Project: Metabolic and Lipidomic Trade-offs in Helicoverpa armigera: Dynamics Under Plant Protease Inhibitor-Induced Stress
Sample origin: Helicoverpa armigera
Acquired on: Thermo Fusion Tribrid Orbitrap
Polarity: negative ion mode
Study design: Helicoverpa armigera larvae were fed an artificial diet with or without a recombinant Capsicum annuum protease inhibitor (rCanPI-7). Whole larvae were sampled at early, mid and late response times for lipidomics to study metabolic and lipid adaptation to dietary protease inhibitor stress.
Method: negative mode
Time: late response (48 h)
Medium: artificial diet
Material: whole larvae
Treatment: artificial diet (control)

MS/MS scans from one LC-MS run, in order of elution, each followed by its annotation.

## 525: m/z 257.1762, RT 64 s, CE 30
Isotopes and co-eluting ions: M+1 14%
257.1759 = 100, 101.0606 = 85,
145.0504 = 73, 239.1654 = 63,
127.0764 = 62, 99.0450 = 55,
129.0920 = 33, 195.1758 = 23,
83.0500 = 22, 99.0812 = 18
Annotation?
Composition C14H25O4-; not identified further. Class: Fatty Acyls.
Assigned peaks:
m/z 257.1759 precursor
m/z 239.1654 C14H23O3- loss of H2O
m/z 195.1758 C13H23O- loss of CH2O3
m/z 145.0504 C6H9O4-
m/z 129.0920 C7H13O2-
m/z 127.0764 C7H11O2-
m/z 101.0606 C5H9O2-
m/z 99.0812 C6H11O-
m/z 99.0450 C5H7O2-
m/z 83.0500 C5H7O-

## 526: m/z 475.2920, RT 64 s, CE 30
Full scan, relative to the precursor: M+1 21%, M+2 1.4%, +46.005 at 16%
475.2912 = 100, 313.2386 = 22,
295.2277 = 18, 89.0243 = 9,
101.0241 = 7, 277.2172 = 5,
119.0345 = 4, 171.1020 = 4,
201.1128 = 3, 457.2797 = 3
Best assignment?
Likely formula C24H44O9 ([M-H]-, ion C24H43O9-). Class: Fatty Acyls.
Candidates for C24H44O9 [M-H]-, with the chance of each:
CCCCCC=CCC(OC1OC(CO)C(O)C(O)C1O)C(O)CCCCCCCC(=O)O (in silico) 7%
CCCCCC=CCC(O)C(CCCCCCCC(=O)O)OC1OC(CO)C(O)C(O)C1O (in silico) 3%
not listed 90%
Assigned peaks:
m/z 475.2912 precursor
m/z 457.2797 C24H41O8- loss of H2O
m/z 313.2386 C18H33O4-
m/z 295.2277 C18H31O3-
m/z 277.2172 C18H29O2-
m/z 201.1128 C10H17O4-
m/z 171.1020 C9H15O3-
m/z 119.0345 C4H7O4-
m/z 101.0241 C4H5O3-
m/z 89.0243 C3H5O3-

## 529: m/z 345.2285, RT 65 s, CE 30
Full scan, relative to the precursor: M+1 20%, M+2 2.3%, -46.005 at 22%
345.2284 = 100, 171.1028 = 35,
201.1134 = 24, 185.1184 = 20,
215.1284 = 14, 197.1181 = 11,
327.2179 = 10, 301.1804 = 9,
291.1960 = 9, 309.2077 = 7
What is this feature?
Composition C18H33O6-; not identified further. Class: Fatty Acyls.
Assigned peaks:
m/z 345.2284 precursor
m/z 327.2179 C18H31O5- loss of H2O
m/z 309.2077 C18H29O4- loss of 2 H2O
m/z 291.1960 C18H27O3- loss of 3 H2O
m/z 215.1284 C11H19O4-
m/z 201.1134 C10H17O4-
m/z 197.1181 C11H17O3-
m/z 185.1184 C10H17O3-
m/z 171.1028 C9H15O3-

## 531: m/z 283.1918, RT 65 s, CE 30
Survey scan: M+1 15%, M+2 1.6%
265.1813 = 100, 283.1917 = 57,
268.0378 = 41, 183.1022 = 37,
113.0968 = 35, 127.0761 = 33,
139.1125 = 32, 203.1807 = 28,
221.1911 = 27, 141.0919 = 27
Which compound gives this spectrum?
Likely formula C16H28O4 ([M-H]-, ion C16H27O4-).
Assigned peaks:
m/z 283.1917 precursor
m/z 265.1813 C16H25O3- loss of H2O
m/z 221.1911 C15H25O- loss of CH2O3
m/z 203.1807 C15H23- loss of CH4O4
m/z 183.1022 C10H15O3-
m/z 141.0919 C8H13O2-
m/z 139.1125 C9H15O-
m/z 127.0761 C7H11O2-
m/z 113.0968 C7H13O-

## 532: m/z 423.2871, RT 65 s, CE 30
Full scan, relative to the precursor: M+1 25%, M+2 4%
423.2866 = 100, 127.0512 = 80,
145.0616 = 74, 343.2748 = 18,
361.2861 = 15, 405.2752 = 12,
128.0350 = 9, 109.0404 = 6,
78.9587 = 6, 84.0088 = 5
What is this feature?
Likely formula C23H40N2O5 ([M-H]-, ion C23H39N2O5-). Class: Carboxylic acids and derivatives.
Assigned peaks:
m/z 423.2866 precursor
m/z 405.2752 C23H37N2O4- loss of H2O
m/z 361.2861 C22H37N2O2- loss of CH2O3
m/z 343.2748 C22H35N2O- loss of CH4O4
m/z 145.0616 C5H9N2O3-
m/z 128.0350 C5H6NO3-
m/z 127.0512 C5H7N2O2-
m/z 109.0404 C5H5N2O-
m/z 84.0088 C3H2NO2-

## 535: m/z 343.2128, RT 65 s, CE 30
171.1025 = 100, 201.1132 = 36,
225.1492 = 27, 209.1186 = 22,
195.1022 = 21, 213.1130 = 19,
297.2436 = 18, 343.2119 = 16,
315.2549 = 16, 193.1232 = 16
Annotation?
Composition C18H31O6-; not identified further. Class: Fatty Acyls.
Assigned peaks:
m/z 343.2119 precursor
m/z 225.1492 C13H21O3-
m/z 213.1130 C11H17O4-
m/z 209.1186 C12H17O3-
m/z 201.1132 C10H17O4-
m/z 195.1022 C11H15O3-
m/z 193.1232 C12H17O2-
m/z 171.1025 C9H15O3-

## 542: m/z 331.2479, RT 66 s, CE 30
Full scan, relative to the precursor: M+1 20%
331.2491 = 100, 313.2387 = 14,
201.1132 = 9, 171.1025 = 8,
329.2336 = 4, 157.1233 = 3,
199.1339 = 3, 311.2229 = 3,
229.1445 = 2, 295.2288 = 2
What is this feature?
Composition C18H35O5-; not identified further. Class: Fatty Acyls.
Assigned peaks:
m/z 331.2491 precursor
m/z 313.2387 C18H33O4- loss of H2O
m/z 295.2288 C18H31O3- loss of 2 H2O
m/z 229.1445 C12H21O4-
m/z 201.1132 C10H17O4-
m/z 199.1339 C11H19O3-
m/z 171.1025 C9H15O3-
m/z 157.1233 C9H17O2-

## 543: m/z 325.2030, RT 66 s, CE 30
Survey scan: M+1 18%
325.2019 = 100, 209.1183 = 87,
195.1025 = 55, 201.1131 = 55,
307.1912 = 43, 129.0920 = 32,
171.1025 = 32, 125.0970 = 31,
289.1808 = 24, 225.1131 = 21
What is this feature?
Composition C18H29O5-; not identified further.
Assigned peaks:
m/z 325.2019 precursor
m/z 307.1912 C18H27O4- loss of H2O
m/z 289.1808 C18H25O3- loss of 2 H2O
m/z 225.1131 C12H17O4-
m/z 209.1183 C12H17O3-
m/z 201.1131 C10H17O4-
m/z 195.1025 C11H15O3-
m/z 171.1025 C9H15O3-
m/z 129.0920 C7H13O2-
m/z 125.0970 C8H13O-

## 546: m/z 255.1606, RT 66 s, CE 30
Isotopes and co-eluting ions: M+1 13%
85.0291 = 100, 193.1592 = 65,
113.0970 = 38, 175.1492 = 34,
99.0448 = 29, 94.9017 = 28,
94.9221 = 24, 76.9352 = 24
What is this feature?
Likely formula C14H24O4 ([M-H]-, ion C14H23O4-).
Assigned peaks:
m/z 193.1592 C13H21O- loss of CH2O3
m/z 175.1492 C13H19- loss of CH4O4
m/z 113.0970 C7H13O-
m/z 99.0448 C5H7O2-
m/z 85.0291 C4H5O2-

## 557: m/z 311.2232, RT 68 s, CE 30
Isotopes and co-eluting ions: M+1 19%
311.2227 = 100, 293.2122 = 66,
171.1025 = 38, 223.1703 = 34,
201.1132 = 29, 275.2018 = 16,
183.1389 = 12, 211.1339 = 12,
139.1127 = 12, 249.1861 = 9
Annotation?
Composition C18H31O4-; not identified further. Class: Fatty Acyls.
Assigned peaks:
m/z 311.2227 precursor
m/z 293.2122 C18H29O3- loss of H2O
m/z 275.2018 C18H27O2- loss of 2 H2O
m/z 249.1861 C16H25O2- loss of C2H6O2
m/z 223.1703 C14H23O2- loss of C4H8O2
m/z 211.1339 C12H19O3-
m/z 201.1132 C10H17O4-
m/z 183.1389 C11H19O2-
m/z 171.1025 C9H15O3-
m/z 139.1127 C9H15O-

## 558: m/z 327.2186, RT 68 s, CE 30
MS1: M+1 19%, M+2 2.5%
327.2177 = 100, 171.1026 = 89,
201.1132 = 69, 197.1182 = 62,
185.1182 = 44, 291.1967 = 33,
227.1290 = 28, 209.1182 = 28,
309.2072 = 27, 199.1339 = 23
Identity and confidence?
Composition C18H31O5-; not identified further.
Assigned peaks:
m/z 327.2177 precursor
m/z 309.2072 C18H29O4- loss of H2O
m/z 291.1967 C18H27O3- loss of 2 H2O
m/z 227.1290 C12H19O4-
m/z 209.1182 C12H17O3-
m/z 201.1132 C10H17O4-
m/z 199.1339 C11H19O3-
m/z 197.1182 C11H17O3-
m/z 185.1182 C10H17O3-
m/z 171.1026 C9H15O3-

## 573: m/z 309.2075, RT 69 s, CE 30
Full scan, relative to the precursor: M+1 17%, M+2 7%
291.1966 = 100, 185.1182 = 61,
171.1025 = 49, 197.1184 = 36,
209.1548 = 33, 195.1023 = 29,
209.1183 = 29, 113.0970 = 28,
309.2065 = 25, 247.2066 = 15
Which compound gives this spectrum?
Composition C18H29O4-; not identified further.
Assigned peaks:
m/z 309.2065 precursor
m/z 291.1966 C18H27O3- loss of H2O
m/z 247.2066 C17H27O- loss of CH2O3
m/z 209.1548 C13H21O2-
m/z 209.1183 C12H17O3-
m/z 197.1184 C11H17O3-
m/z 195.1023 C11H15O3-
m/z 185.1182 C10H17O3-
m/z 171.1025 C9H15O3-
m/z 113.0970 C7H13O-

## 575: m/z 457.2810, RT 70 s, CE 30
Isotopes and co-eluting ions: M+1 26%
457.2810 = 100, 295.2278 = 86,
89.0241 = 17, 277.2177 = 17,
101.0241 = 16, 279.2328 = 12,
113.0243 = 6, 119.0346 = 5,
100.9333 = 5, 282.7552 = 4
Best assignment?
Likely formula C24H42O8 ([M-H]-, ion C24H41O8-).
Candidates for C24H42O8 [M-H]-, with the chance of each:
O=C(O)CCCCCCCC=CCC=CCCCCCOC1OC(CO)C(O)C(O)C1O 19%
CC(CCCC=CCC=CCCCCCCCC(=O)O)OC1OC(CO)C(O)C(O)C1O (in silico) 4%
CCCCCC(C=CC=CCCCCCCCC(=O)O)OC1OC(CO)C(O)C(O)C1O (in silico) 3%
not listed 74%
Assigned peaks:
m/z 457.2810 precursor
m/z 295.2278 C18H31O3-
m/z 279.2328 C18H31O2-
m/z 277.2177 C18H29O2-
m/z 119.0346 C4H7O4-
m/z 113.0243 C5H5O3-
m/z 101.0241 C4H5O3-
m/z 89.0241 C3H5O3-

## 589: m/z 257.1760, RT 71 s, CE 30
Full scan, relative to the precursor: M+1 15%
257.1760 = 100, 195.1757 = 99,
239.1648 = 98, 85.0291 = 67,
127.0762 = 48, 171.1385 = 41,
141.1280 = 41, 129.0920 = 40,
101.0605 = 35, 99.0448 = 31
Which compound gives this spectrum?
Composition C14H25O4-; not identified further. Class: Fatty Acyls.
Assigned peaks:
m/z 257.1760 precursor
m/z 239.1648 C14H23O3- loss of H2O
m/z 195.1757 C13H23O- loss of CH2O3
m/z 171.1385 C10H19O2- loss of C4H6O2
m/z 141.1280 C9H17O-
m/z 129.0920 C7H13O2-
m/z 127.0762 C7H11O2-
m/z 101.0605 C5H9O2-
m/z 99.0448 C5H7O2-
m/z 85.0291 C4H5O2-

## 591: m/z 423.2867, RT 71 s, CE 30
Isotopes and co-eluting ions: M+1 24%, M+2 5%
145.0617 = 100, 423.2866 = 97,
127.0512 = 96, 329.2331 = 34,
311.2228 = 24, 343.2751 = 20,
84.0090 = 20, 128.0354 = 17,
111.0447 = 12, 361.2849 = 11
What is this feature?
Likely formula C23H40N2O5 ([M-H]-, ion C23H39N2O5-). Class: Carboxylic acids and derivatives.
Assigned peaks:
m/z 423.2866 precursor
m/z 361.2849 C22H37N2O2- loss of CH2O3
m/z 343.2751 C22H35N2O- loss of CH4O4
m/z 329.2331 C18H33O5- loss of C5H6N2
m/z 311.2228 C18H31O4-
m/z 145.0617 C5H9N2O3-
m/z 128.0354 C5H6NO3-
m/z 127.0512 C5H7N2O2-
m/z 111.0447 C6H7O2-
m/z 84.0090 C3H2NO2-

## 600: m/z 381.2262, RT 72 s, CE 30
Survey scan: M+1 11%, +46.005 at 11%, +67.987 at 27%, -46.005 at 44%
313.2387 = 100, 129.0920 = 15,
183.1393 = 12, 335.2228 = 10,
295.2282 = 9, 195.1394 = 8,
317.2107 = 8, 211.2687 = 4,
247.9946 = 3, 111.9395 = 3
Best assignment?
Composition C19H34NaO6-; not identified further. Class: Fatty Acyls. Another ion of the same compound would help confirm this.
Assigned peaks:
m/z 317.2107 C18H30NaO3- loss of CH2O2 + H2O
m/z 313.2387 C18H33O4- loss of CHNaO2
m/z 295.2282 C18H31O3- loss of CH3NaO3
m/z 195.1394 C12H19O2-
m/z 183.1393 C11H19O2-
m/z 129.0920 C7H13O2-

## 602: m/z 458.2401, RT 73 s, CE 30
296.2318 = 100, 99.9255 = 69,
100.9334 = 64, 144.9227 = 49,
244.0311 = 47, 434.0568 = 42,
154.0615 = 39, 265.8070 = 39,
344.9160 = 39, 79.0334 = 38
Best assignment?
No confident match or formula.

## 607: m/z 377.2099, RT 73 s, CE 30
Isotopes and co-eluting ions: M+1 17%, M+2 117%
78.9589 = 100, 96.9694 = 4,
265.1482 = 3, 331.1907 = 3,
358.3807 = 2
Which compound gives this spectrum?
Likely formula C18H35O6P ([M-H]-, ion C18H34O6P-).
Candidates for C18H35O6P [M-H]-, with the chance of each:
12-phosphonooxy-(9E)-octadecenoate, CCCCCCC(CC=CCCCCCCCC(=O)O)OP(=O)(O)O 10%
phosphono (Z,12R)-12-hydroxyoctadec-9-enoate, CCCCCCC(O)CC=CCCCCCCCC(=O)OP(=O)(O)O 9%
not listed 81%
Assigned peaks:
m/z 96.9694 H2O4P-
m/z 78.9589 O3P-

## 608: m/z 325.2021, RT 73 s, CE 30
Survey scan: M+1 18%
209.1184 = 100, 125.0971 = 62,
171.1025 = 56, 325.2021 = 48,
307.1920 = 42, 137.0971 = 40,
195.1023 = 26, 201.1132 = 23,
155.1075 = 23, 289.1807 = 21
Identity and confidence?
Composition C18H29O5-; not identified further.
Assigned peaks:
m/z 325.2021 precursor
m/z 307.1920 C18H27O4- loss of H2O
m/z 289.1807 C18H25O3- loss of 2 H2O
m/z 209.1184 C12H17O3-
m/z 201.1132 C10H17O4-
m/z 195.1023 C11H15O3-
m/z 171.1025 C9H15O3-
m/z 155.1075 C9H15O2-
m/z 137.0971 C9H13O-
m/z 125.0971 C8H13O-

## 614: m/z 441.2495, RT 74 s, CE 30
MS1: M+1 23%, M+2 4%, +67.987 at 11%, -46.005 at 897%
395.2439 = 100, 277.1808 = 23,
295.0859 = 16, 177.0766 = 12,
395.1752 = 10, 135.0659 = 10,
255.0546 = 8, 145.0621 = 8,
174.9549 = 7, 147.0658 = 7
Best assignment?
Composition C23H37O8-; not identified further. Class: Fatty Acyls.
Assigned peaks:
m/z 395.2439 C22H35O6- loss of CH2O2
m/z 277.1808 C17H25O3-
m/z 177.0766 C7H13O5-
m/z 147.0658 C6H11O4-
m/z 135.0659 C5H11O4-

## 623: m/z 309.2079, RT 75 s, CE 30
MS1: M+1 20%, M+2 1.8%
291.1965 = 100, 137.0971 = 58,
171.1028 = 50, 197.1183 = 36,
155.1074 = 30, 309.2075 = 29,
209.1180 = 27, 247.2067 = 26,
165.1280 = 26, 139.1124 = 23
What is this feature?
Composition C18H29O4-; not identified further.
Assigned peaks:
m/z 309.2075 precursor
m/z 291.1965 C18H27O3- loss of H2O
m/z 247.2067 C17H27O- loss of CH2O3
m/z 209.1180 C12H17O3-
m/z 197.1183 C11H17O3-
m/z 171.1028 C9H15O3-
m/z 165.1280 C11H17O-
m/z 155.1074 C9H15O2-
m/z 139.1124 C9H15O-
m/z 137.0971 C9H13O-

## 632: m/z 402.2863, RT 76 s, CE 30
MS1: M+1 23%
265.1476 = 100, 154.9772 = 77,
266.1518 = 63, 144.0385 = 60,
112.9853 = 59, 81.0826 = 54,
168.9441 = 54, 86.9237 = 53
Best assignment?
Not annotated.

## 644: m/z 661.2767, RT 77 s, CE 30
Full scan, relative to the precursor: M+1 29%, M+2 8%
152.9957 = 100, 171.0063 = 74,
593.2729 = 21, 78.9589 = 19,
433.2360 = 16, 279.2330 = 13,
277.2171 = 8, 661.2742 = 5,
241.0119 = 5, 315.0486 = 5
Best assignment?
No annotation.

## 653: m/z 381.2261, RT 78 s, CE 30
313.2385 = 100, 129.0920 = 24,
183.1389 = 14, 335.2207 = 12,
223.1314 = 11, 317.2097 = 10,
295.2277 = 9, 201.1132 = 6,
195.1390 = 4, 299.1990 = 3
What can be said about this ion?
Composition C19H34NaO6-; not identified further. Class: Fatty Acyls. Another ion of the same compound would help confirm this.
Assigned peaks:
m/z 335.2207 C18H32NaO4- loss of CH2O2
m/z 317.2097 C18H30NaO3- loss of CH2O2 + H2O
m/z 313.2385 C18H33O4- loss of CHNaO2
m/z 295.2277 C18H31O3- loss of CH3NaO3
m/z 223.1314 C11H20NaO3-
m/z 201.1132 C10H17O4-
m/z 183.1389 C11H19O2-
m/z 129.0920 C7H13O2-

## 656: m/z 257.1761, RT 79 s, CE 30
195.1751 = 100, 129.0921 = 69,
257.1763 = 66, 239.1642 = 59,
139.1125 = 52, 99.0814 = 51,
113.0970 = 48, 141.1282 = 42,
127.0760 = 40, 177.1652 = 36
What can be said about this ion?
Composition C14H25O4-; not identified further. Class: Fatty Acyls.
Assigned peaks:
m/z 257.1763 precursor
m/z 239.1642 C14H23O3- loss of H2O
m/z 195.1751 C13H23O- loss of CH2O3
m/z 177.1652 C13H21- loss of CH4O4
m/z 141.1282 C9H17O-
m/z 139.1125 C9H15O-
m/z 129.0921 C7H13O2-
m/z 127.0760 C7H11O2-
m/z 113.0970 C7H13O-
m/z 99.0814 C6H11O-

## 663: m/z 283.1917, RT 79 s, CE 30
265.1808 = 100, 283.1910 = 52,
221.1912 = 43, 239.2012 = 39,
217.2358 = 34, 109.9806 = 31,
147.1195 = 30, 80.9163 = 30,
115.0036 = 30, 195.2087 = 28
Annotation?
Composition C16H27O4-; not identified further.
Assigned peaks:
m/z 283.1910 precursor
m/z 265.1808 C16H25O3- loss of H2O
m/z 239.2012 C15H27O2- loss of CO2
m/z 221.1912 C15H25O- loss of CH2O3
m/z 115.0036 C4H3O4-

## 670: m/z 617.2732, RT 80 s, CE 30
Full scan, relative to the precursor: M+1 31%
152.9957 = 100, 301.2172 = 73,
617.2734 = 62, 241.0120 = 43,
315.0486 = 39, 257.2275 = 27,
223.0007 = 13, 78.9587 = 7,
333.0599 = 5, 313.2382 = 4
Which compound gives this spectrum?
LPI 20:5, C29H47O12P, [M-H]-; lysophosphatidylinositol by its class-specific fragments.
Assigned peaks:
m/z 617.2734 precursor
m/z 315.0486 C9H16O10P-
m/z 313.2382 C18H33O4-
m/z 301.2172 C20H29O2-
m/z 257.2275 C19H29-
m/z 241.0120 C6H10O8P-
m/z 223.0007 C6H8O7P-
m/z 152.9957 C3H6O5P-
m/z 78.9587 O3P-

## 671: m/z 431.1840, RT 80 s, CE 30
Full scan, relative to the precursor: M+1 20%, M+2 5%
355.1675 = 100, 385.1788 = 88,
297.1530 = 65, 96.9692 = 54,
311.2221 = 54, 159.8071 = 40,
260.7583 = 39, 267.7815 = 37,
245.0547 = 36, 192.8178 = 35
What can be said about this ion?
Unassigned.

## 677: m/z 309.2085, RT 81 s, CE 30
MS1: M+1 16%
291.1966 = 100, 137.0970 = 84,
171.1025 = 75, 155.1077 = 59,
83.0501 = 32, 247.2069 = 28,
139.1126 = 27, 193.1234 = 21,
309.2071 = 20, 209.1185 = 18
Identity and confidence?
Composition C18H29O4-; not identified further.
Assigned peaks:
m/z 309.2071 precursor
m/z 291.1966 C18H27O3- loss of H2O
m/z 247.2069 C17H27O- loss of CH2O3
m/z 209.1185 C12H17O3-
m/z 193.1234 C12H17O2-
m/z 171.1025 C9H15O3-
m/z 155.1077 C9H15O2-
m/z 139.1126 C9H15O-
m/z 137.0970 C9H13O-
m/z 83.0501 C5H7O-

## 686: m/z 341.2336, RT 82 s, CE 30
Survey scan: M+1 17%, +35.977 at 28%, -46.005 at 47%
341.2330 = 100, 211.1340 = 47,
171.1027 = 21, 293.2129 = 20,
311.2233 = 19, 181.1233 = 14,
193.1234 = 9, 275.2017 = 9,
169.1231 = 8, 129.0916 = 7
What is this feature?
Composition C19H33O5-; not identified further.
Assigned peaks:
m/z 341.2330 precursor
m/z 311.2233 C18H31O4- loss of CH2O
m/z 293.2129 C18H29O3- loss of CH4O2
m/z 275.2017 C18H27O2- loss of CH6O3
m/z 211.1340 C12H19O3-
m/z 193.1234 C12H17O2-
m/z 181.1233 C11H17O2-
m/z 171.1027 C9H15O3-
m/z 169.1231 C10H17O2-
m/z 129.0916 C7H13O2-
